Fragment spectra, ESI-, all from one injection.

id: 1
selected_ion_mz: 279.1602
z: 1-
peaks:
<279.160, 100> precursor
<261.150, 2>
<235.170, 65> C15H23O2- (CO2 lost)
<195.139, 7> C12H19O2- (C4H4O2 lost)
<193.160, 4> C13H21O- (C3H2O3 lost)
<169.160, 1>
<151.003, 1>
<125.025, 6> C6H5O3-
<122.038, 2>
<96.960, 2>
<83.014, 1>
<81.035, 8> C5H5O-
ID: Ion C16H23O4-, likely [M-H]- of C16H24O4; structure open. Class: Organooxygen compounds. Estimated probability 0.99. Energy setting: 27.5.
Ranked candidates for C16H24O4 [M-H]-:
  1-(2,4,6-trihydroxyphenyl)decan-1-one, CCCCCCCCCC(=O)c1c(O)cc(O)cc1O (47%)
  something else (53%)

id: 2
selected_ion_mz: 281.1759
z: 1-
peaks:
<281.176, 71> precursor
<263.166, 54> C16H23O3- (H2O lost)
<223.134, 100> C13H19O3- (C3H6O lost)
<219.176, 8> C15H23O- (CH2O3 lost)
<205.124, 23> C13H17O2- (C3H8O2 lost)
<201.165, 11> C15H21- (CH4O4 lost)
<195.139, 47> C12H19O2- (C4H6O2 lost)
<193.123, 12> C12H17O2- (C4H8O2 lost)
<181.124, 97> C11H17O2-
<165.182, 6>
<161.133, 7> C12H17-
<155.071, 7> C8H11O3-
<143.072, 7> C7H11O3-
<125.097, 7> C8H13O-
<111.895, 6>
<111.081, 8> C7H11O-
<97.066, 9> C6H9O-
<86.090, 6>
<71.050, 23> C4H7O-
<59.014, 31> C2H3O2-
<57.034, 8> C3H5O-
ID: Ion formula C16H25O4-; adduct and structure open. Estimated probability 1.00. Energy setting: 27.5.

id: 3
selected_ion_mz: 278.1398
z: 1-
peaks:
<278.140, 100> precursor
<260.127, 5>
<232.135, 21> C14H18NO2- (CH2O2 lost)
<204.140, 20> C13H18NO- (C2H2O3 lost)
<180.067, 21> C9H10NO3- (C6H10O lost)
<162.056, 13> C9H8NO2-
<148.950, 2>
<134.061, 17> C8H8NO-
<132.045, 2>
<119.050, 12> C8H7O-
<118.067, 2>
<115.076, 23> C6H11O2-
<114.093, 15> C6H12NO-
<99.081, 3> C6H11O-
<72.993, 69> C2HO3-
<63.954, 1>
ID: Ion formula C15H20NO4-; adduct and structure open. Estimated probability 1.00. Energy setting: 27.5.

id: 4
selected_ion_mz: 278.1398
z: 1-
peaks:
<278.140, 100> precursor
<246.122, 18>
<234.157, 4>
<232.134, 22> C14H18NO2- (CH2O2 lost)
<216.139, 3> C14H18NO- (CH2O3 lost)
<213.257, 3>
<206.164, 4>
<204.140, 18> C13H18NO- (C2H2O3 lost)
<180.066, 19> C9H10NO3- (C6H10O lost)
<162.056, 14> C9H8NO2-
<134.061, 14> C8H8NO-
<119.050, 5> C8H7O-
<118.066, 4> C8H8N-
<115.076, 18> C6H11O2-
<114.093, 18> C6H12NO-
<96.110, 3>
<72.993, 73> C2HO3-
ID: Ion formula C15H20NO4-; adduct and structure open. Estimated probability 1.00. Energy setting: 27.5.

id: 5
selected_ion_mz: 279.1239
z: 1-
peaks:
<279.124, 100> precursor
<261.150, 1>
<217.160, 5>
<195.030, 15> C9H7O5- (C6H12 lost)
<194.022, 1>
<181.123, 1>
<177.019, 22> C9H5O4-
<163.113, 1>
<153.019, 5> C7H5O4-
<151.077, 1>
<151.040, 15> C8H7O3-
<150.032, 22> C8H6O3-•
<149.024, 5> C8H5O3-
<137.024, 1> C7H5O3-
<136.090, 1>
<133.030, 1> C8H5O2-
<123.045, 1>
<121.030, 1>
<119.049, 1>
<113.060, 1>
<98.050, 1>
<97.066, 1>
<97.029, 1> C5H5O2-
<72.993, 1>
<59.014, 3> C2H3O2-
ID: Ion C15H19O5-, likely [M-H]- of C15H20O5; structure open. Class: Cinnamic acids and derivatives. Estimated probability 1.00. Energy setting: 27.5.
Ranked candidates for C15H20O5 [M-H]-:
  CCCCCCOC(=O)C=Cc1cc(O)c(O)c(O)c1 (in silico) (21%)
  something else (79%)

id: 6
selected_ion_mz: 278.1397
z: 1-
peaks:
<278.140, 100> precursor
<260.130, 5> C15H18NO3- (H2O lost)
<251.780, 1>
<232.134, 22> C14H18NO2- (CH2O2 lost)
<216.140, 1>
<209.235, 1>
<204.139, 18> C13H18NO- (C2H2O3 lost)
<180.067, 16> C9H10NO3- (C6H10O lost)
<162.056, 9> C9H8NO2-
<144.045, 2>
<134.061, 16> C8H8NO-
<134.025, 1>
<132.045, 2>
<119.050, 8> C8H7O-
<118.066, 2>
<115.076, 18> C6H11O2-
<114.092, 15> C6H12NO-
<99.082, 1>
<72.993, 61> C2HO3-
ID: Ion formula C15H20NO4-; adduct and structure open. Estimated probability 1.00. Energy setting: 27.5.

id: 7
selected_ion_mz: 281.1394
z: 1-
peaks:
<281.140, 62> precursor
<237.150, 100> C14H21O3- (CO2 lost)
<219.139, 6> C14H19O2- (CH2O3 lost)
<211.171, 2>
<193.160, 24> C13H21O- (C2O4 lost)
<191.144, 41> C13H19O- (C2H2O4 lost)
ID: Ion formula C15H21O5-; adduct and structure open. Estimated probability 1.00. Energy setting: 27.5.

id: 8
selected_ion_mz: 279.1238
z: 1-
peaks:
<279.124, 88> precursor
<235.134, 100> C14H19O3- (CO2 lost)
<235.061, 6> C12H11O5- (C3H8 lost)
<235.025, 17>
<220.111, 13> C13H16O3-•
<219.103, 3>
<217.124, 6> C14H17O2- (CH2O3 lost)
<205.123, 24> C13H17O2- (C2H2O3 lost)
<191.108, 7> C12H15O2- (C3H4O3 lost)
<191.072, 9> C11H11O3- (C4H8O2 lost)
<191.036, 19> C10H7O4- (C5H12O lost)
<189.092, 2>
<187.113, 6> C13H15O- (C2H4O4 lost)
<179.108, 4>
<176.048, 3>
<176.012, 12>
<165.092, 9> C10H13O2-
<163.040, 9> C9H7O3-
<149.061, 6> C9H9O2-
<137.061, 77> C8H9O2-
<135.082, 8> C9H11O-
<135.045, 2>
<121.066, 4>
<119.050, 14> C8H7O-
<107.050, 6> C7H7O-
<97.029, 8> C5H5O2-
<93.035, 15> C6H5O-
<85.066, 12> C5H9O-
ID: Ion C15H19O5-, likely [M-H]- of C15H20O5; structure open. Estimated probability 0.99. Energy setting: 27.5.

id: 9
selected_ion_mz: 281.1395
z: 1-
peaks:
<281.139, 100> precursor
<261.282, 3>
<237.150, 97> C14H21O3- (CO2 lost)
<221.119, 16> C13H17O3- (C2H4O2 lost)
<219.139, 4> C14H19O2- (CH2O3 lost)
<207.139, 10> C13H19O2- (C2H2O3 lost)
<205.124, 3>
<193.123, 12> C12H17O2- (C3H4O3 lost)
<189.129, 3>
<181.124, 22> C11H17O2-
<165.092, 5> C10H13O2-
<163.113, 4> C11H15O-
<151.113, 5> C10H15O-
<145.071, 2>
<123.082, 3>
<121.066, 4>
<109.066, 3>
<107.050, 2>
<97.030, 4> C5H5O2-
<69.035, 4>
<58.959, 2>
ID: Ion formula C15H21O5-; adduct and structure open. Estimated probability 1.00. Energy setting: 27.5.

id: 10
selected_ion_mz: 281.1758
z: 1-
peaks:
<281.176, 48> precursor
<263.165, 17> C16H23O3- (H2O lost)
<237.150, 3>
<235.171, 7> C15H23O2- (CH2O2 lost)
<219.176, 2>
<199.098, 2>
<183.103, 11> C10H15O3- (C6H10O lost)
<171.103, 3>
<169.087, 100> C9H13O3-
<155.108, 2>
<153.092, 2>
<151.077, 1>
<141.092, 6> C8H13O2-
<139.113, 2>
<127.077, 2>
<125.097, 11> C8H13O-
<111.081, 42> C7H11O-
<59.014, 6> C2H3O2-
<57.035, 1>
ID: Ion formula C16H25O4-; adduct and structure open. Estimated probability 1.00. Energy setting: 27.5.

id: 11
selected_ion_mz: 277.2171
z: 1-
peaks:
<277.217, 100> precursor
<233.192, 1> C16H25O- (C2H4O lost)
<233.155, 1> C15H21O2- (C3H8 lost)
<83.050, 1> C5H7O-
<74.039, 1>
<73.018, 1>
<59.014, 4> C2H3O2-
<58.945, 1>
ID: Ion formula C18H29O2-; adduct and structure open. Estimated probability 1.00. Energy setting: 27.5.

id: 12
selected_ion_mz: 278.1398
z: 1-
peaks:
<278.140, 100> precursor
<260.130, 6> C15H18NO3- (H2O lost)
<232.134, 21> C14H18NO2- (CH2O2 lost)
<204.139, 19> C13H18NO- (C2H2O3 lost)
<189.820, 1>
<180.067, 22> C9H10NO3- (C6H10O lost)
<162.056, 9> C9H8NO2-
<144.046, 2>
<134.061, 16> C8H8NO-
<132.045, 2>
<119.050, 11> C8H7O-
<118.066, 2>
<115.077, 23> C6H11O2-
<114.093, 17> C6H12NO-
<99.082, 1>
<97.066, 1>
<72.993, 69> C2HO3-
<66.973, 1>
<51.023, 1>
ID: Ion formula C15H20NO4-; adduct and structure open. Estimated probability 1.00. Energy setting: 27.5.

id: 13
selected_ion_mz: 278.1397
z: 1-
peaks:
<278.140, 100> precursor
<260.129, 5> C15H18NO3- (H2O lost)
<232.134, 20> C14H18NO2- (CH2O2 lost)
<204.140, 13> C13H18NO- (C2H2O3 lost)
<180.067, 18> C9H10NO3- (C6H10O lost)
<162.056, 10> C9H8NO2-
<147.851, 1>
<144.045, 2> C9H6NO-
<134.061, 13> C8H8NO-
<132.045, 2>
<119.050, 5> C8H7O-
<118.066, 1>
<115.076, 16> C6H11O2-
<114.093, 14> C6H12NO-
<72.993, 56> C2HO3-
ID: Ion formula C15H20NO4-; adduct and structure open. Estimated probability 1.00. Energy setting: 27.5.

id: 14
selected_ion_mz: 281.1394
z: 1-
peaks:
<281.140, 100> precursor
<237.150, 52> C14H21O3- (CO2 lost)
<230.805, 2>
<219.139, 7> C14H19O2- (CH2O3 lost)
<207.139, 12> C13H19O2- (C2H2O3 lost)
<201.129, 13> C14H17O- (CH4O4 lost)
<189.128, 16> C13H17O- (C2H4O4 lost)
<171.118, 46> C13H15-
<169.102, 3> C13H13-
<163.040, 5> C9H7O3-
<153.092, 3> C9H13O2-
<151.076, 4> C9H11O2-
<145.102, 4> C11H13-
<139.076, 8> C8H11O2-
<139.039, 2>
<137.098, 5> C9H13O-
<123.082, 36> C8H11O-
<121.066, 3> C8H9O-
<119.050, 4> C8H7O-
<117.019, 4> C4H5O4-
<111.081, 4> C7H11O-
<111.045, 4> C6H7O2-
<95.050, 3> C6H7O-
<87.009, 16> C3H3O3-
<83.050, 13> C5H7O-
<73.030, 2>
<59.014, 16> C2H3O2-
<57.034, 11> C3H5O-
ID: Ion formula C15H21O5-; adduct and structure open. Class: Prenol lipids. Estimated probability 1.00. Energy setting: 27.5.

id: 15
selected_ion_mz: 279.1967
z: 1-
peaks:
<279.197, 100> precursor
<261.186, 11> C17H25O2- (H2O lost)
<251.202, 31> C16H27O2- (CO lost)
<235.208, 2> C16H27O- (CO2 lost)
<225.275, 1>
<205.161, 1>
<165.092, 1>
<142.925, 1>
<139.113, 1> C9H15O-
<132.087, 1>
<129.011, 1>
<113.097, 7> C7H13O-
<59.014, 1>
ID: Ion C17H27O3-, likely [M-H]- of C17H28O3; structure open. Estimated probability 0.98. Energy setting: 27.5.

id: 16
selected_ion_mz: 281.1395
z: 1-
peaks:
<281.139, 100> precursor
<263.130, 3> C15H19O4- (H2O lost)
<251.129, 11> C14H19O4- (CH2O lost)
<237.149, 43> C14H21O3- (CO2 lost)
<237.077, 3> C12H13O5- (C3H8 lost)
<237.039, 2>
<219.139, 10> C14H19O2- (CH2O3 lost)
<207.139, 18> C13H19O2- (C2H2O3 lost)
<201.128, 13> C14H17O- (CH4O4 lost)
<193.051, 3> C10H9O4- (C5H12O lost)
<189.129, 14> C13H17O- (C2H4O4 lost)
<171.118, 39> C13H15-
<169.102, 2> C13H13-
<153.092, 3> C9H13O2-
<151.076, 3> C9H11O2-
<145.102, 4> C11H13-
<139.076, 3> C8H11O2-
<137.097, 6> C9H13O-
<123.082, 30> C8H11O-
<121.066, 3> C8H9O-
<111.081, 3> C7H11O-
<111.045, 3> C6H7O2-
<96.960, 6>
<87.009, 12> C3H3O3-
<83.050, 12> C5H7O-
<69.034, 8> C4H5O-
<59.014, 10> C2H3O2-
<57.034, 11> C3H5O-
ID: Ion formula C15H21O5-; adduct and structure open. Class: Prenol lipids. Estimated probability 1.00. Energy setting: 27.5.

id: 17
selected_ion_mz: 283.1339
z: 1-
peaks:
<283.134, 100> precursor
<268.109, 4>
<267.103, 12> C17H15O3- (CH4 lost)
<253.087, 27> C16H13O3- (C2H6 lost)
<250.100, 1>
<240.116, 1>
<225.056, 2> C14H9O3- (C4H10 lost)
<211.076, 4> C14H11O2- (C4H8O lost)
<209.097, 1>
<200.049, 1>
<187.039, 1>
<186.069, 7> C12H10O2-•
<175.041, 5> C10H7O3-
<159.045, 12> C10H7O2-
ID: Ion formula C18H19O3-; adduct and structure open. Estimated probability 1.00. Energy setting: 27.5.

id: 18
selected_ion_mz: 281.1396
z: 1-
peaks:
<281.140, 100> precursor
<237.150, 75> C14H21O3- (CO2 lost)
<237.125, 2>
<229.053, 1>
<223.097, 1>
<219.139, 2>
<207.138, 1>
<205.086, 1>
<179.108, 13> C11H15O2-
<163.077, 1>
<161.097, 2>
<151.076, 28> C9H11O2-
<123.081, 3> C8H11O-
<111.045, 1>
<107.087, 1>
<73.029, 1>
<71.078, 1>
<71.014, 10> C3H3O2-
<59.014, 2>
<57.035, 1>
ID: Ion formula C15H21O5-; adduct and structure open. Class: Prenol lipids. Estimated probability 1.00. Energy setting: 27.5.

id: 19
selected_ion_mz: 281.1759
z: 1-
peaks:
<281.176, 100> precursor
<263.165, 47> C16H23O3- (H2O lost)
<245.155, 4> C16H21O2- (2 H2O lost)
<223.134, 28> C13H19O3- (C3H6O lost)
<219.176, 5> C15H23O- (CH2O3 lost)
<209.119, 4> C12H17O3- (C4H8O lost)
<205.124, 7> C13H17O2- (C3H8O2 lost)
<201.165, 13> C15H21- (CH4O4 lost)
<195.139, 16> C12H19O2- (C4H6O2 lost)
<193.123, 12> C12H17O2- (C4H8O2 lost)
<181.124, 50> C11H17O2-
<167.107, 30> C10H15O2-
<163.113, 3> C11H15O-
<156.968, 3>
<147.118, 4> C11H15-
<140.069, 3>
<118.844, 3>
<111.082, 4> C7H11O-
<97.066, 13> C6H9O-
<96.960, 7>
<87.045, 5> C4H7O2-
<85.066, 5> C5H9O-
<72.949, 3>
<71.050, 32> C4H7O-
<64.021, 3>
<59.014, 23> C2H3O2-
<57.034, 4> C3H5O-
ID: Ion formula C16H25O4-; adduct and structure open. Estimated probability 1.00. Energy setting: 27.5.

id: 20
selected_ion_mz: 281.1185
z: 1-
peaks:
<281.119, 100> precursor
<279.103, 7>
<268.073, 1>
<265.964, 1>
<253.124, 4> C17H17O2- (CO lost)
<237.151, 1>
<236.084, 9> C16H12O2-•
<222.069, 3>
<221.082, 1>
<209.082, 9>
<197.046, 1>
<165.093, 1>
<160.053, 1>
<151.076, 60> C9H11O2-
<149.134, 1>
<147.045, 2>
<146.037, 1>
<130.042, 1>
<121.030, 1>
<117.035, 1>
<106.043, 1>
<93.035, 3> C6H5O-
<62.081, 1>
<59.014, 1>
ID: Ion C18H17O3-, likely [M-H]- of C18H18O3; structure open. Estimated probability 0.97. Energy setting: 27.5.

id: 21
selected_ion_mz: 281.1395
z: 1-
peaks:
<281.140, 100> precursor
<237.150, 69> C14H21O3- (CO2 lost)
<235.134, 35> C14H19O3- (CH2O2 lost)
<219.139, 2>
<193.160, 13> C13H21O- (C2O4 lost)
<191.144, 48> C13H19O- (C2H2O4 lost)
<179.145, 1>
<177.129, 1>
<69.035, 2>
<67.019, 1>
<59.014, 2>
ID: Ion formula C15H21O5-; adduct and structure open. Estimated probability 1.00. Energy setting: 27.5.

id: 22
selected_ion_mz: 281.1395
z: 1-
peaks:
<281.139, 80> precursor
<249.040, 2>
<237.150, 100> C14H21O3- (CO2 lost)
<221.118, 22> C13H17O3- (C2H4O2 lost)
<221.045, 4>
<219.139, 5> C14H19O2- (CH2O3 lost)
<209.155, 2>
<207.139, 14> C13H19O2- (C2H2O3 lost)
<193.124, 13> C12H17O2- (C3H4O3 lost)
<193.051, 7> C10H9O4- (C5H12O lost)
<191.108, 4> C12H15O2- (C3H6O3 lost)
<181.123, 28> C11H17O2-
<175.077, 2>
<175.041, 2>
<165.092, 8> C10H13O2-
<163.113, 4>
<151.113, 7> C10H15O-
<151.040, 3>
<149.061, 2>
<123.045, 2>
<121.066, 3>
<109.066, 5> C7H9O-
<97.066, 2>
<97.029, 9> C5H5O2-
<96.960, 2>
<71.050, 1>
<69.035, 6> C4H5O-
<59.014, 3>
ID: Ion formula C15H21O5-; adduct and structure open. Estimated probability 1.00. Energy setting: 27.5.

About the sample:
Source given for the study: Taxus wallichiana var. chinensis
Acquired on: Q Exactive
Title: Reference metabolome of Taxus wallichiana var. chinensis, several tissues, redundant spectra removed
